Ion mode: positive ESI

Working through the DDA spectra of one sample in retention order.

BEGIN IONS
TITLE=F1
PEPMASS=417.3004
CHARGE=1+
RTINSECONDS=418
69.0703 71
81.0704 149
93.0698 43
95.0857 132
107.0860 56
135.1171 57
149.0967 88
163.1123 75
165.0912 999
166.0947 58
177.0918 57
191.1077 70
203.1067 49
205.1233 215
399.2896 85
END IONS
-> The ion is C26H41O4+.
Fragment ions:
69.0703 C5H9+
81.0704 C6H9+
93.0698 C7H9+
95.0857 C7H11+
107.0860 C8H11+
135.1171 C10H15+
149.0967 C10H13O+
163.1123 C11H15O+
165.0912 C10H13O2+
177.0918 C11H13O2+
191.1077 C12H15O2+
203.1067 C13H15O2+
205.1233 C13H17O2+
399.2896 C26H39O3+

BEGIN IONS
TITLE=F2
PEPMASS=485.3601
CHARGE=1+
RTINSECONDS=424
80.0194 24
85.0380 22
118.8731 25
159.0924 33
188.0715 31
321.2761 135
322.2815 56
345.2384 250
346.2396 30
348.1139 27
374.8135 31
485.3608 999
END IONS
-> Unassigned.

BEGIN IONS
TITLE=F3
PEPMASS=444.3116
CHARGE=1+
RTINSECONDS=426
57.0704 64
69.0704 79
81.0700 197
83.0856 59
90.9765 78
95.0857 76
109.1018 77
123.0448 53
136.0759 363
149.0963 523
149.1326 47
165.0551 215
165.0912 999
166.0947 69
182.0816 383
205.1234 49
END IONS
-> C27H41NO4, seen as [M+H]+: FA 18:2 amide of tyrosine. Compound class: N-acyl amide.
Fragment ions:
57.0704 C4H9+
69.0704 C5H9+
81.0700 C6H9+
83.0856 C6H11+
95.0857 C7H11+
109.1018 C8H13+
123.0448 C7H7O2+
136.0759 C8H10NO+
149.0963 C10H13O+
149.1326 C11H17+
165.0551 C9H9O3+
165.0912 C10H13O2+
182.0816 C9H12NO3+
205.1234 C13H17O2+

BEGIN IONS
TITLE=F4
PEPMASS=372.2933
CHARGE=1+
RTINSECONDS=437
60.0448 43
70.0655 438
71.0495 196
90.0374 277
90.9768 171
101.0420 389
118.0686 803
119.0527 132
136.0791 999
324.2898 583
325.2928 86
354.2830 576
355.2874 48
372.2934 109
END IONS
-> C21H42NO2S+; most likely C21H41NO2S as [M+H]+. No structure assigned.
Chance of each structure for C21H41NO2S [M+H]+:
CCCCCCC=CCCCCCCCC(=O)NC(CO)CCSC (in silico) 13%
other 87%
Fragment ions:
60.0448 C2H6NO+
70.0655 C4H8N+
71.0495 C4H7O+
90.0374 C3H8NS+
101.0420 C5H9S+
118.0686 C5H12NS+
119.0527 C5H11OS+
136.0791 C5H14NOS+
324.2898 C20H38NO2+
354.2830 C21H40NOS+
372.2934 precursor

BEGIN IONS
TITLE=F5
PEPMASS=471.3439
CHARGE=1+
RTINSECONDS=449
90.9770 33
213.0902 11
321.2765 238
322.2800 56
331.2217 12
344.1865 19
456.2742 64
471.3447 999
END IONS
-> No confident match or formula.

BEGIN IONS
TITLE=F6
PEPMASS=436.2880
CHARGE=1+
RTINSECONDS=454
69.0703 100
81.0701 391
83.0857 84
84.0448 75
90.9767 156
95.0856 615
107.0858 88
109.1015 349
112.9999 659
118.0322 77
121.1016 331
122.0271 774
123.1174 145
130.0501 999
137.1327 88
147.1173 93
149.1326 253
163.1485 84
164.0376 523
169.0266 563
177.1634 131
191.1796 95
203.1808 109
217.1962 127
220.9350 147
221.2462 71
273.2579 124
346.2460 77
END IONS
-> C25H42NO3S+; most likely C25H41NO3S as [M+H]+. No structure assigned. Class: Prenol lipids.
Chance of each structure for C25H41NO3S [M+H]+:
N-Acetyl-S-geranylgeranyl-cysteine, CC(=O)NC(CSCC=C(C)CCC=C(C)CCC=C(C)CCC=C(C)C)C(=O)O 48%
CC(=O)NC(CSC(C=C(C)CCC=C(C)C)CC=C(C)CCC=C(C)C)C(=O)O 4%
other 48%
Fragment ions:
69.0703 C5H9+
81.0701 C6H9+
83.0857 C6H11+
84.0448 C4H6NO+
95.0856 C7H11+
107.0858 C8H11+
109.1015 C8H13+
118.0322 C4H8NOS+
121.1016 C9H13+
122.0271 C3H8NO2S+
123.1174 C9H15+
130.0501 C5H8NO3+
137.1327 C10H17+
147.1173 C11H15+
149.1326 C11H17+
163.1485 C12H19+
164.0376 C5H10NO3S+
177.1634 C13H21+
191.1796 C14H23+
217.1962 C16H25+
273.2579 C20H33+

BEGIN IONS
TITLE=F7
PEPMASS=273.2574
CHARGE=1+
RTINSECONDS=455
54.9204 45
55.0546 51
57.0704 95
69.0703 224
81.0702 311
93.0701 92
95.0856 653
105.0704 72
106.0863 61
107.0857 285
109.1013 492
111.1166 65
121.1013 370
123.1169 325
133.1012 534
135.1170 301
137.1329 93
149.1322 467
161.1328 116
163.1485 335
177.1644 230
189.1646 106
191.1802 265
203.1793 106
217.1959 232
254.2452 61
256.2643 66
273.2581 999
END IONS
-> The ion is C20H33+.
Fragment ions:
55.0546 C4H7+
57.0704 C4H9+
69.0703 C5H9+
81.0702 C6H9+
93.0701 C7H9+
95.0856 C7H11+
105.0704 C8H9+
107.0857 C8H11+
109.1013 C8H13+
111.1166 C8H15+
121.1013 C9H13+
123.1169 C9H15+
133.1012 C10H13+
135.1170 C10H15+
137.1329 C10H17+
149.1322 C11H17+
161.1328 C12H17+
163.1485 C12H19+
177.1644 C13H21+
189.1646 C14H21+
191.1802 C14H23+
203.1793 C15H23+
217.1959 C16H25+
273.2581 precursor

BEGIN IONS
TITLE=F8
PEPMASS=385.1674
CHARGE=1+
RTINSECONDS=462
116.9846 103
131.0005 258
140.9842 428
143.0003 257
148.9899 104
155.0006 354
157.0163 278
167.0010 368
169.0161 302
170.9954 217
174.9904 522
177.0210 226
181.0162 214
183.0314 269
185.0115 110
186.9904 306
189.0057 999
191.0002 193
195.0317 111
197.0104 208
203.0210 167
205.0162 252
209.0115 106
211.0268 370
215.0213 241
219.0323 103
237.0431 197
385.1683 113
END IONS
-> Unassigned.

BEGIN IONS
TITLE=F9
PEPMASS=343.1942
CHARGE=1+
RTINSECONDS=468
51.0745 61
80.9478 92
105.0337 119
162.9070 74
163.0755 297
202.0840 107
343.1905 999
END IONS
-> No annotation.

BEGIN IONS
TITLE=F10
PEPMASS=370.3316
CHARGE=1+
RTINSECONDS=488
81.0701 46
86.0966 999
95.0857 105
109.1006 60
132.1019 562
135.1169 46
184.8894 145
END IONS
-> C22H44NO3+; most likely C22H43NO3 as [M+H]+. No structure assigned. Class: Carboxylic acids and derivatives.
Chance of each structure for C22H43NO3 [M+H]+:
Leu-C16:0, CCCCCCCCCCCCCCCC(=O)NC(CC(C)C)C(=O)O 30%
N-Palmitoyl isoleucine, CCCCCCCCCCCCCCCC(=O)NC(C(=O)O)C(C)CC 9%
other 61%
Fragment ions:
81.0701 C6H9+
86.0966 C5H12N+
95.0857 C7H11+
109.1006 C8H13+
132.1019 C6H14NO2+
135.1169 C10H15+

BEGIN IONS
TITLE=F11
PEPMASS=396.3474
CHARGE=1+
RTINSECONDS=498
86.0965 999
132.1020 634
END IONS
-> Lipid FA 18:1 amide of leucine (C24H45NO3, [M+H]+); chains and positions are not fixed.
Fragment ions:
86.0965 C5H12N+
132.1020 C6H14NO2+
